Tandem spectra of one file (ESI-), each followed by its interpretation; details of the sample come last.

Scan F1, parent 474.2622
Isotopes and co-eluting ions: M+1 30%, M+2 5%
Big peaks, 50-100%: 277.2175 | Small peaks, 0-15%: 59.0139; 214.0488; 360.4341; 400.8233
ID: Level 3: LPE 18:3 | C23H42NO7P | [M-H]-. It comes off at 119 s. Energy setting: 30.
Peak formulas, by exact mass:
- 59.0139: C2H3O2-
- 277.2175: C18H29O2-

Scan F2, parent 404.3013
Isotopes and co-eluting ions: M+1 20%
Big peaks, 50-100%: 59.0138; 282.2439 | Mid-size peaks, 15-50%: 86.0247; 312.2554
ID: The ion is C21H42NO6-. Another ion of the same compound would help confirm this. It comes off at 216 s. Energy setting: 30.
Peak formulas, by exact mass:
- 59.0138: C2H3O2-
- 86.0247: C3H4NO2-
- 282.2439: C17H32NO2-
- 312.2554: C18H34NO3- (loss of C3H8O3)

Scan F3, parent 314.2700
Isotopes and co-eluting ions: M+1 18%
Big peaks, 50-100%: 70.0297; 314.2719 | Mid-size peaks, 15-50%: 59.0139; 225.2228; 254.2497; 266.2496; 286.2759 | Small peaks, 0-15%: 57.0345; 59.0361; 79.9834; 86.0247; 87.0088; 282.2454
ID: The ion is C18H36NO3-. It comes off at 195 s. Energy setting: 30.
Peak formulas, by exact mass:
- 57.0345: C3H5O-
- 59.0139: C2H3O2-
- 70.0297: C3H4NO-
- 86.0247: C3H4NO2-
- 87.0088: C3H3O3-
- 225.2228: C15H29O- (loss of C3H7NO2)
- 254.2497: C16H32NO- (loss of C2H4O2)
- 266.2496: C17H32NO- (loss of CH4O2)
- 286.2759: C17H36NO2- (loss of CO)
- 314.2719: precursor

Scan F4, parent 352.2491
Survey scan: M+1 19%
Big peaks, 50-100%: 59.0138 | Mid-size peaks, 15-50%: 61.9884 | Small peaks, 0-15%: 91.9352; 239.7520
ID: The ion is C20H34NO4-. It comes off at 127 s. Energy setting: 30.
Peak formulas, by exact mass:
- 59.0138: C2H3O2-

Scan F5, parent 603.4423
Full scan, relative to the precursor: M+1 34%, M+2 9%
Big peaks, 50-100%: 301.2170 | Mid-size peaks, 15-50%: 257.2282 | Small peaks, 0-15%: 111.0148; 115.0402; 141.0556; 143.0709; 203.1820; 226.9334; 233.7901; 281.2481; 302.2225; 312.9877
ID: The ion is C40H59O4-. It comes off at 215 s. Energy setting: 30.
Peak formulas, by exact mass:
- 115.0402: C5H7O3-
- 257.2282: C19H29-
- 281.2481: C18H33O2-
- 301.2170: C20H29O2-

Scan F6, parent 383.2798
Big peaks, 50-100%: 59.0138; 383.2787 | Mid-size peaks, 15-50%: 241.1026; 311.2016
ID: The ion is C22H39O5-. It comes off at 144 s. Energy setting: 30.
Peak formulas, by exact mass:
- 59.0138: C2H3O2-
- 383.2787: precursor

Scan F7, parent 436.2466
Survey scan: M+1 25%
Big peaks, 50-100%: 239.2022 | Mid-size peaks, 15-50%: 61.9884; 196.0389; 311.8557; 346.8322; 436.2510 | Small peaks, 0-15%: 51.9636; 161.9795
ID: Lipid: LPE 15:1 (C20H40NO7P, [M-H]-). It comes off at 120 s. Energy setting: 30.
Peak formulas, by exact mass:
- 196.0389: C5H11NO5P-
- 239.2022: C15H27O2-
- 436.2510: precursor

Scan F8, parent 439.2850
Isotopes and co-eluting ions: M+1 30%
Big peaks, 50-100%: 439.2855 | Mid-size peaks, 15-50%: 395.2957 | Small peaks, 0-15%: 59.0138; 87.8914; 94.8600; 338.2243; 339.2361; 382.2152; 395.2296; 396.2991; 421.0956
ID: Likely formula C28H40O4 ([M-H]-, ion C28H39O4-). It comes off at 174 s. Energy setting: 30.
Peak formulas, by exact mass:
- 338.2243: C23H30O2-•
- 382.2152: C24H30O4-•
- 395.2957: C27H39O2- (loss of CO2)
- 439.2855: precursor

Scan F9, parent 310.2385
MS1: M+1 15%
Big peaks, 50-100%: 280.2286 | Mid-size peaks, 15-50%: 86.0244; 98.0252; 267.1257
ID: Likely formula C18H33NO3 ([M-H]-, ion C18H32NO3-). It comes off at 197 s. Energy setting: 30.
Peak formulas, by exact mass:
- 86.0244: C3H4NO2-
- 98.0252: C4H4NO2-
- 280.2286: C17H30NO2- (loss of CH2O)
Possible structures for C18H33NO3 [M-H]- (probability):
- CCCCCCCCCCCCC=CC1OC(=O)NC1CO (in silico) (0.08)
- C14-homoserine lactone, CCCCCCCCCCCCCC(=O)NC1CCOC1=O (0.04)
- other (0.88)

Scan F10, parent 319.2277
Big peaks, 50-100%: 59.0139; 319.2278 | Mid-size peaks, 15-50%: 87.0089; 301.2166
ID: Likely formula C20H32O3 ([M-H]-, ion C20H31O3-). It comes off at 112 s. Energy setting: 30.
Peak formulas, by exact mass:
- 59.0139: C2H3O2-
- 87.0089: C3H3O3-
- 301.2166: C20H29O2- (loss of H2O)
- 319.2278: precursor

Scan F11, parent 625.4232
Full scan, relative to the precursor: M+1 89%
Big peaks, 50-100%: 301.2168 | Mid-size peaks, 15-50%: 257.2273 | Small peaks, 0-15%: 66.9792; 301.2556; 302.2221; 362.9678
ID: The ion is C40H58NaO4-. Another ion of the same compound would help confirm this. It comes off at 217 s. Energy setting: 30.
Peak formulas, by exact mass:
- 257.2273: C19H29-
- 301.2168: C20H29O2-

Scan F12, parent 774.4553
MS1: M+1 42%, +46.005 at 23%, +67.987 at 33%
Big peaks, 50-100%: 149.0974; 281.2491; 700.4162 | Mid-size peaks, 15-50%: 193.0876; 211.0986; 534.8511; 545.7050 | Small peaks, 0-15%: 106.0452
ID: No confident match or formula. It comes off at 212 s. Energy setting: 30.

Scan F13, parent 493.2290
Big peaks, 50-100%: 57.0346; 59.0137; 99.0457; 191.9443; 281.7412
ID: The ion is C22H37O12-. Another ion of the same compound would help confirm this. It comes off at 155 s. Energy setting: 30.
Peak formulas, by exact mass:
- 57.0346: C3H5O-
- 59.0137: C2H3O2-
- 99.0457: C5H7O2-

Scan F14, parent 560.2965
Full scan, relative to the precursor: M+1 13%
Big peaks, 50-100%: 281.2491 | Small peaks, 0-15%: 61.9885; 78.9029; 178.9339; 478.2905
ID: No confident match or formula. It comes off at 188 s. Energy setting: 30.

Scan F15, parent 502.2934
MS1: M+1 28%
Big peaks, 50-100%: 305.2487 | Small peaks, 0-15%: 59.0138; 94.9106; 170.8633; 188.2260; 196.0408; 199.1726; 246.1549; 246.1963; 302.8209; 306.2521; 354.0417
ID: Likely formula C25H46NO7P ([M-H]-, ion C25H45NO7P-). It comes off at 174 s. Energy setting: 30.
Peak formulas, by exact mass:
- 59.0138: C2H3O2-
- 305.2487: C20H33O2-

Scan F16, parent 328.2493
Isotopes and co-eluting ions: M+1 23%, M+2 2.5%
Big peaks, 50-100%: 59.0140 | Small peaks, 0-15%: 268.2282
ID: The ion is C18H34NO4-. It comes off at 131 s. Energy setting: 30.
Peak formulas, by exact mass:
- 59.0140: C2H3O2-

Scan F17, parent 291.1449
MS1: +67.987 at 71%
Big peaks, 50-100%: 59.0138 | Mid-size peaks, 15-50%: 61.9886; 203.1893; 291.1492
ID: The ion is C13H23O7-. Another ion of the same compound would help confirm this. It comes off at 182 s. Energy setting: 30.
Peak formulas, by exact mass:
- 59.0138: C2H3O2-

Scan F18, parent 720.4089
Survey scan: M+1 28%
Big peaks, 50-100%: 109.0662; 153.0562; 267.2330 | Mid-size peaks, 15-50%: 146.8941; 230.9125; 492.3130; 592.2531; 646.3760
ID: The ion is C35H63NO12P-. It comes off at 162 s. Energy setting: 30.
Peak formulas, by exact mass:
- 109.0662: C7H9O-
- 153.0562: C8H9O3-
- 267.2330: C17H31O2-
- 592.2531: C26H43NO12P-

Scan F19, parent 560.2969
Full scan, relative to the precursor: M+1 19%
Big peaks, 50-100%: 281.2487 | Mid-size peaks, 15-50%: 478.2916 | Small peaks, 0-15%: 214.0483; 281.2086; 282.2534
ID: No annotation. It comes off at 194 s. Energy setting: 30.

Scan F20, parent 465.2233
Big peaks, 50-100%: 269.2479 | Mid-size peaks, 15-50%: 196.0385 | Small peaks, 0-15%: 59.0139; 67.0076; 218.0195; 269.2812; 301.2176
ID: No annotation. It comes off at 219 s. Energy setting: 30.

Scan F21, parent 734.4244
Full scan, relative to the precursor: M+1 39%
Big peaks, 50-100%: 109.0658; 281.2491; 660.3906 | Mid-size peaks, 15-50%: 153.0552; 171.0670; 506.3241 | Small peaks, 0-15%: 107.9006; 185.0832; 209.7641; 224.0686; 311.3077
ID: The ion is C36H65NO12P-. It comes off at 191 s. Energy setting: 30.
Peak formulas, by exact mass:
- 109.0658: C7H9O-
- 153.0552: C8H9O3-
- 171.0670: C8H11O4-
- 224.0686: C7H15NO5P-
- 281.2491: C18H33O2-
- 506.3241: C25H49NO7P-

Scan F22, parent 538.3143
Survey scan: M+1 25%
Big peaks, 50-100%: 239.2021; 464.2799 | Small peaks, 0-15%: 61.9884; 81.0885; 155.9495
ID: The ion is C25H49NO9P-. Likely class: Glycerophospholipids. It comes off at 109 s. Energy setting: 30.
Peak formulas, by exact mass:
- 239.2021: C15H27O2-

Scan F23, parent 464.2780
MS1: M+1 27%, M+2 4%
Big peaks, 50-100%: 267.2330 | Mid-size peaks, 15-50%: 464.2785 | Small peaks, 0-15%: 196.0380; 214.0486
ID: LPE 17:1, C22H44NO7P, [M-H]-; lysophosphatidylethanolamine by its class-specific fragments. It comes off at 183 s. Energy setting: 30.
Peak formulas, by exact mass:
- 196.0380: C5H11NO5P-
- 267.2330: C17H31O2-
- 464.2785: precursor

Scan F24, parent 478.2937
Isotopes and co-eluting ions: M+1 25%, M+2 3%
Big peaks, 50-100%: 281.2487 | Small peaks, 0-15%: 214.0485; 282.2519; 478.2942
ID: The ion is C23H45NO7P-. May be an in-source fragment. It comes off at 192 s. Energy setting: 30.
Peak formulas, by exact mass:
- 281.2487: C18H33O2-
- 478.2942: precursor

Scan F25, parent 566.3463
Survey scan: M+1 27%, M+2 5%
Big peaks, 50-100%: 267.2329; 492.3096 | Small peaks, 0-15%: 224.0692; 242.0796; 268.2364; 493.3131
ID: The ion is C27H53NO9P-. It comes off at 172 s. Energy setting: 30.
Peak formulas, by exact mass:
- 224.0692: C7H15NO5P-
- 267.2329: C17H31O2-
- 492.3096: C24H47NO7P- (loss of C3H6O2)

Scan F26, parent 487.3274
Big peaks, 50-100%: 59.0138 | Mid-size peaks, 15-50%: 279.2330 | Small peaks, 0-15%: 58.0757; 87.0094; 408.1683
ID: The ion is C26H47O8-. It comes off at 216 s. Energy setting: 30.
Peak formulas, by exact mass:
- 59.0138: C2H3O2-
- 87.0094: C3H3O3-
- 279.2330: C18H31O2-

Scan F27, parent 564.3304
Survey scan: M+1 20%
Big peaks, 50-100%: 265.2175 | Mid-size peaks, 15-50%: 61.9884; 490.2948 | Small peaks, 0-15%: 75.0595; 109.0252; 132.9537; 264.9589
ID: The ion is C27H51NO9P-. It comes off at 121 s. Energy setting: 30.
Peak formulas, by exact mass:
- 265.2175: C17H29O2-
- 490.2948: C24H45NO7P- (loss of C3H6O2)

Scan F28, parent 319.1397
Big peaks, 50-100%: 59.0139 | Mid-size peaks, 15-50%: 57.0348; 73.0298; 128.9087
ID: The ion is C14H23O8-. It comes off at 117 s. Energy setting: 30.
Peak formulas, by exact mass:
- 57.0348: C3H5O-
- 59.0139: C2H3O2-
- 73.0298: C3H5O2-

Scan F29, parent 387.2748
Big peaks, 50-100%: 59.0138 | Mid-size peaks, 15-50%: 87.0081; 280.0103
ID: The ion is C21H39O6-. It comes off at 216 s. Energy setting: 30.
Peak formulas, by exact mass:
- 59.0138: C2H3O2-
- 87.0081: C3H3O3-

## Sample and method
Source: Caenorhabditis elegans
Acquired on: Thermo Orbitrap ID-X Tribrid
Method: negative mode lipidomics, C18
Genotype: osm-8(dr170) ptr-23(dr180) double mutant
Time: day 1 adult
Medium: NGM plates with OP50, 51 mM NaCl
Material: whole worms (day 1 adults)
This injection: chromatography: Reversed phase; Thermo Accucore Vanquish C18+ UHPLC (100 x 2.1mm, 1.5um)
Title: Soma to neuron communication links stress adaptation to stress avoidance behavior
